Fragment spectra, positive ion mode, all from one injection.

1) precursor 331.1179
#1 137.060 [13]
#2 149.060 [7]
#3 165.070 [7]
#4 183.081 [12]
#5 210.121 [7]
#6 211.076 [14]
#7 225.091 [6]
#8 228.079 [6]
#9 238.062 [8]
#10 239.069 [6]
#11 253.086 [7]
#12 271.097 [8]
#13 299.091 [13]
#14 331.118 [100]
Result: C18H19O6+; most likely C18H18O6 as [M+H]+. No structure assigned. Elutes at 215 s.
Peak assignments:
- 331.118 = precursor
- 299.091 = C17H15O5+ loss of CH4O
- 271.097 = C16H15O4+ loss of C2H4O2
- 253.086 = C16H13O3+ loss of C2H6O3
- 238.062 = C15H10O3+•
- 228.079 = C14H12O3+•
- 225.091 = C15H13O2+
- 211.076 = C14H11O2+
- 183.081 = C13H11O+
- 165.070 = C13H9+
- 149.060 = C9H9O2+
- 137.060 = C8H9O2+

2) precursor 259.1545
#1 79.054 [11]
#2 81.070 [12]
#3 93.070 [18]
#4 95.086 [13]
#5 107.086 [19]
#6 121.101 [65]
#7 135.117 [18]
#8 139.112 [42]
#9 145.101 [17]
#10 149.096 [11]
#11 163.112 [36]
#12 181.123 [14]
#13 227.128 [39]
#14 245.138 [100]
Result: C13H23O5+; most likely C13H22O5 as [M+H]+. No structure assigned. Elutes at 223 s.
Peak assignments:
- 245.138 = C12H21O5+ loss of CH2
- 227.128 = C12H19O4+ loss of CH4O
- 181.123 = C11H17O2+ loss of C2H6O3
- 163.112 = C11H15O+ loss of C2H8O4
- 149.096 = C10H13O+
- 145.101 = C11H13+
- 139.112 = C9H15O+
- 135.117 = C10H15+
- 121.101 = C9H13+
- 107.086 = C8H11+
- 95.086 = C7H11+
- 93.070 = C7H9+
- 81.070 = C6H9+
- 79.054 = C6H7+

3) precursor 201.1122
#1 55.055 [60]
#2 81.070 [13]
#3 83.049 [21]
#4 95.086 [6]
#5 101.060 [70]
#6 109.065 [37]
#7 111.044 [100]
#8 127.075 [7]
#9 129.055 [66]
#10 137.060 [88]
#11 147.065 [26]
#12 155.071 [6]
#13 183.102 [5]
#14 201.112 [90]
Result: Composition C10H17O4+; not identified further. Elutes at 212 s.
Peak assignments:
- 201.112 = precursor
- 183.102 = C10H15O3+ loss of H2O
- 155.071 = C8H11O3+ loss of C2H6O
- 147.065 = C6H11O4+ loss of C4H6
- 137.060 = C8H9O2+ loss of C2H8O2
- 129.055 = C6H9O3+ loss of C4H8O
- 127.075 = C7H11O2+ loss of C3H6O2
- 111.044 = C6H7O2+ loss of C4H10O2
- 109.065 = C7H9O+ loss of C3H8O3
- 101.060 = C5H9O2+
- 95.086 = C7H11+
- 83.049 = C5H7O+
- 81.070 = C6H9+
- 55.055 = C4H7+

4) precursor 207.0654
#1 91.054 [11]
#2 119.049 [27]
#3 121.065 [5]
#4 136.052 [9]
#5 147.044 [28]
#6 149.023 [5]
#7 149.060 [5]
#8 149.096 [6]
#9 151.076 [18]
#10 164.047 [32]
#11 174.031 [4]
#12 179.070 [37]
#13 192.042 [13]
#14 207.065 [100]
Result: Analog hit: 3,4-Dimethoxycinnamic acid | COc1ccc(C=CC(=O)O)cc1OC | [M+H-H2O]+ | delta +15.9949 | +O. That gives C11H11O4+. The scaffold is a hypothesis. Elutes at 221 s.
Peak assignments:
- 207.065 = precursor
- 192.042 = C10H8O4+•
- 179.070 = C10H11O3+ loss of CO
- 164.047 = C9H8O3+•
- 151.076 = C9H11O2+ loss of C2O2
- 149.060 = C9H9O2+ loss of C2H2O2
- 149.023 = C8H5O3+ loss of C3H6O
- 147.044 = C9H7O2+ loss of C2H4O2
- 136.052 = C8H8O2+•
- 121.065 = C8H9O+ loss of C3H2O3
- 119.049 = C8H7O+ loss of C3H4O3
- 91.054 = C7H7+

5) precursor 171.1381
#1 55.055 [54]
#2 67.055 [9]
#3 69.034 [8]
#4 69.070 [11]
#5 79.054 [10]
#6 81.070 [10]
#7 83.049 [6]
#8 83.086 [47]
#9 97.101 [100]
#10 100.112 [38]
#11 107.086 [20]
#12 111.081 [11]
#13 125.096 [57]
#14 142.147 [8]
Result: Composition C10H19O2+; not identified further. Elutes at 223 s.
Peak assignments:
- 125.096 = C8H13O+ loss of C2H6O
- 111.081 = C7H11O+ loss of C3H8O
- 107.086 = C8H11+ loss of C2H8O2
- 97.101 = C7H13+ loss of C3H6O2
- 83.086 = C6H11+ loss of C4H8O2
- 83.049 = C5H7O+ loss of C5H12O
- 81.070 = C6H9+ loss of C4H10O2
- 79.054 = C6H7+ loss of C4H12O2
- 69.070 = C5H9+
- 69.034 = C4H5O+
- 67.055 = C5H7+
- 55.055 = C4H7+

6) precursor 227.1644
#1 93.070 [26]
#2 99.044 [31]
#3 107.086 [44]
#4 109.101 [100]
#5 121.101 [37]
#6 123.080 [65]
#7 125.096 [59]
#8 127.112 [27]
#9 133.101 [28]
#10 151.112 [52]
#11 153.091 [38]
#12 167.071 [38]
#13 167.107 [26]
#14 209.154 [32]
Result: C13H23O3+; most likely C13H22O3 as [M+H]+. No structure assigned. Elutes at 207 s.
Peak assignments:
- 209.154 = C13H21O2+ loss of H2O
- 167.107 = C10H15O2+ loss of C3H8O
- 153.091 = C9H13O2+ loss of C4H10O
- 151.112 = C10H15O+ loss of C3H8O2
- 133.101 = C10H13+ loss of C3H10O3
- 127.112 = C8H15O+
- 125.096 = C8H13O+
- 121.101 = C9H13+
- 109.101 = C8H13+
- 107.086 = C8H11+
- 99.044 = C5H7O2+
- 93.070 = C7H9+

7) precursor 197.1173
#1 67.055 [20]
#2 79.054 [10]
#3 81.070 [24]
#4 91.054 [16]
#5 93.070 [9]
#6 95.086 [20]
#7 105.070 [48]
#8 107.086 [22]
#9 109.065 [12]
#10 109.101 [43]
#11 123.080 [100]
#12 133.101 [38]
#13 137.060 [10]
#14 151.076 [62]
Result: Composition C11H17O3+; not identified further. Elutes at 214 s.
Peak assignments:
- 151.076 = C9H11O2+ loss of C2H6O
- 137.060 = C8H9O2+ loss of C3H8O
- 133.101 = C10H13+ loss of CH2O2 + H2O
- 109.101 = C8H13+ loss of C3H4O3
- 109.065 = C7H9O+ loss of C4H8O2
- 107.086 = C8H11+ loss of C3H6O3
- 105.070 = C8H9+ loss of C3H8O3
- 95.086 = C7H11+
- 93.070 = C7H9+
- 91.054 = C7H7+
- 81.070 = C6H9+
- 79.054 = C6H7+
- 67.055 = C5H7+

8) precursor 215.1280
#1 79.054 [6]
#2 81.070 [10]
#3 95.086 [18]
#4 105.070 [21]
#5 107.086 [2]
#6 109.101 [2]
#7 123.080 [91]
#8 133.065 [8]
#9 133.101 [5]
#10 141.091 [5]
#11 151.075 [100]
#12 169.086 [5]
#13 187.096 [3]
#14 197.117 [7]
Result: Composition C11H19O4+; not identified further. May be an in-source fragment. Elutes at 214 s.
Peak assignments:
- 197.117 = C11H17O3+ loss of H2O
- 169.086 = C9H13O3+ loss of C2H6O
- 151.075 = C9H11O2+ loss of C2H8O2
- 141.091 = C8H13O2+ loss of C3H6O2
- 133.101 = C10H13+ loss of CH6O4
- 133.065 = C9H9O+ loss of C2H10O3
- 105.070 = C8H9+
- 95.086 = C7H11+
- 81.070 = C6H9+
- 79.054 = C6H7+

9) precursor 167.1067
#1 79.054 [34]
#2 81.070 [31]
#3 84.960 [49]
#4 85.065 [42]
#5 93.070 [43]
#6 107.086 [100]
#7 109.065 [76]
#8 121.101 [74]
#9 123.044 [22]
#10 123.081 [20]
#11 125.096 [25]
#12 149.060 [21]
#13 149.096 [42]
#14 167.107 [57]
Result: Composition C10H15O2+; not identified further. Elutes at 216 s.
Peak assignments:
- 167.107 = precursor
- 149.096 = C10H13O+ loss of H2O
- 125.096 = C8H13O+ loss of C2H2O
- 123.044 = C7H7O2+ loss of C3H8
- 121.101 = C9H13+ loss of CH2O2
- 109.065 = C7H9O+ loss of C3H6O
- 107.086 = C8H11+ loss of C2H4O2
- 93.070 = C7H9+ loss of C3H6O2
- 85.065 = C5H9O+ loss of C5H6O
- 81.070 = C6H9+ loss of C4H6O2
- 79.054 = C6H7+ loss of C4H8O2

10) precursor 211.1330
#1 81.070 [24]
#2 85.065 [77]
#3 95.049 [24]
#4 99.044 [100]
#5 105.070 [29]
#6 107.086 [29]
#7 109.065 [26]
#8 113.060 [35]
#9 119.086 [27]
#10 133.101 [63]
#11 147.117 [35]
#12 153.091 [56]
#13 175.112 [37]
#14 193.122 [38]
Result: Composition C12H19O3+; not identified further. Elutes at 225 s.
Peak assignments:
- 193.122 = C12H17O2+ loss of H2O
- 175.112 = C12H15O+ loss of 2 H2O
- 153.091 = C9H13O2+ loss of C3H6O
- 147.117 = C11H15+ loss of CH2O2 + H2O
- 133.101 = C10H13+ loss of C2H6O3
- 119.086 = C9H11+ loss of C3H8O3
- 113.060 = C6H9O2+ loss of C6H10O
- 109.065 = C7H9O+
- 107.086 = C8H11+
- 105.070 = C8H9+
- 99.044 = C5H7O2+
- 95.049 = C6H7O+
- 85.065 = C5H9O+
- 81.070 = C6H9+

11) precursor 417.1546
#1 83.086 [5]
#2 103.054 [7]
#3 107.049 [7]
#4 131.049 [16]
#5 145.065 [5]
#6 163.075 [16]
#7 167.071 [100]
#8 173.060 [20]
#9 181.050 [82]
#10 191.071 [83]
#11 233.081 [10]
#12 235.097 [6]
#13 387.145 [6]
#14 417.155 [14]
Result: Composition C22H25O8+; not identified further. Elutes at 211 s.
Peak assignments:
- 417.155 = precursor
- 235.097 = C13H15O4+
- 233.081 = C13H13O4+
- 191.071 = C11H11O3+
- 181.050 = C9H9O4+
- 173.060 = C11H9O2+
- 167.071 = C9H11O3+
- 163.075 = C10H11O2+
- 145.065 = C10H9O+
- 131.049 = C9H7O+
- 107.049 = C7H7O+
- 103.054 = C8H7+
- 83.086 = C6H11+

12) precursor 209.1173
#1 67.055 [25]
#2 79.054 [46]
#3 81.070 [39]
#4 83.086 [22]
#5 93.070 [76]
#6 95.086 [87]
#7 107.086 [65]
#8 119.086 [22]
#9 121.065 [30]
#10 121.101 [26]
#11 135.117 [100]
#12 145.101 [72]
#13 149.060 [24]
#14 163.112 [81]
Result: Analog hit: Dihydroactinidiolide | CC1(C)CCCC2(C)OC(=O)C=C12 | [M+H]+ | delta +27.9949 | +CO. Ion C12H17O3+, neutral C12H16O3. Treat the relationship as a lead only. Elutes at 209 s.
Peak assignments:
- 163.112 = C11H15O+ loss of CH2O2
- 149.060 = C9H9O2+ loss of C3H8O
- 145.101 = C11H13+ loss of CH2O2 + H2O
- 135.117 = C10H15+ loss of C2H2O3
- 121.101 = C9H13+ loss of C3H4O3
- 121.065 = C8H9O+ loss of C4H8O2
- 119.086 = C9H11+ loss of C3H6O3
- 107.086 = C8H11+
- 95.086 = C7H11+
- 93.070 = C7H9+
- 81.070 = C6H9+
- 79.054 = C6H7+
- 67.055 = C5H7+

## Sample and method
Species: Homo sapiens
MS platform: Q Exactive
Study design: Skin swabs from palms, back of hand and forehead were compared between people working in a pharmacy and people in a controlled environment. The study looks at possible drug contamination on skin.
Material: skin swab
Data set: Pharm vs Control Skin study
Accession: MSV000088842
